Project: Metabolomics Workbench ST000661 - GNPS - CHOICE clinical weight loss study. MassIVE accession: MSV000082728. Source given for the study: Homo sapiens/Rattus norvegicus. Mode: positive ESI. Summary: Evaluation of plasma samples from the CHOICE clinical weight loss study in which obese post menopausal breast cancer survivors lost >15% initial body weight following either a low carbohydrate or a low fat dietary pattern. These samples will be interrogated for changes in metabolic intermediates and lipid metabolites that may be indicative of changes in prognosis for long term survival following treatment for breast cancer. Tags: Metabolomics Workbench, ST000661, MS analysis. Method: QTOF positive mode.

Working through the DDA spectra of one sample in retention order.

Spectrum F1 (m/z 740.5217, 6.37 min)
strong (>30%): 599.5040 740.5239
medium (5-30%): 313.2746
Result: PE 36:4, C41H74NO8P, [M+H]+; phosphatidylethanolamine by its class-specific fragments.
Peaks:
313.2746 = C19H37O3+
599.5040 = C39H67O4+
740.5239 = C41H75NO8P+ (precursor)

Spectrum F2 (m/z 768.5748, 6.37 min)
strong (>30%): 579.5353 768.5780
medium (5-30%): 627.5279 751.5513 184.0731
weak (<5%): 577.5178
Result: PG 34:0, C40H79O10P, [M+NH4]+; phosphatidylglycerol (or its isomer BMP) by its class-specific fragments.
Peaks:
579.5353 = C37H71O4+
751.5513 = C40H80O10P+ (loss of NH3)
768.5780 = C40H83NO10P+ (precursor)

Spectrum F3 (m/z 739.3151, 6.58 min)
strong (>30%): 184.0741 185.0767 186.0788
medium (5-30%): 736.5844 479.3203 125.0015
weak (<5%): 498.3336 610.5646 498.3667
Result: No annotation.

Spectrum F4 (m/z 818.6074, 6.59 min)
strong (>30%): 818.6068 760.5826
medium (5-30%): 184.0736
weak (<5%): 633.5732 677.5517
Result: Lipid: PC O-40:7 (C48H84NO7P, [M+H]+).
Peaks:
184.0736 = C5H15NO4P+
818.6068 = C48H85NO7P+ (precursor)

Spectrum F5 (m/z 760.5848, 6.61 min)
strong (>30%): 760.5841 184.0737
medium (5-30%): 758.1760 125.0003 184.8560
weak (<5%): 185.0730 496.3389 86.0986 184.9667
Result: Level 3: PC 34:1 | C42H82NO8P | [M+H]+. Sum composition; the individual chains are not resolved.
Peaks:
125.0003 = C2H6O4P+
184.0737 = C5H15NO4P+
496.3389 = C24H51NO7P+
760.5841 = C42H83NO8P+ (precursor)

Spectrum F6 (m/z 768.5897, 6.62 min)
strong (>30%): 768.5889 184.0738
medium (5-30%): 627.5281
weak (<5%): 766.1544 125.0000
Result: ether phosphatidylcholine; PC O-36:4; C44H82NO7P; [M+H]+.
Peaks:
184.0738 = C5H15NO4P+
768.5889 = C44H83NO7P+ (precursor)

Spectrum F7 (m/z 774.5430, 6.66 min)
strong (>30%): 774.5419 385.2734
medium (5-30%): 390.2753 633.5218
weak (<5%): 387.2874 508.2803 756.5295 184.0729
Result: C45H77NO7P+; most likely C45H76NO7P as [M+H]+. No structure assigned. Confidence 1.00.
Peaks:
184.0729 = C5H15NO4P+
390.2753 = C20H41NO4P+
508.2803 = C27H43NO6P+
756.5295 = C45H75NO6P+ (loss of H2O)
774.5419 = C45H77NO7P+ (precursor)

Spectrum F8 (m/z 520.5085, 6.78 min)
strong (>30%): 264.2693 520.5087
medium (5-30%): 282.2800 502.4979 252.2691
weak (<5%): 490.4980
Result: Composition C34H66NO2+; not identified further. Class: Sphingolipids. Confidence 1.00.
Peaks:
252.2691 = C17H34N+
264.2693 = C18H34N+
282.2800 = C18H36NO+
502.4979 = C34H64NO+ (loss of H2O)
520.5087 = C34H66NO2+ (precursor)
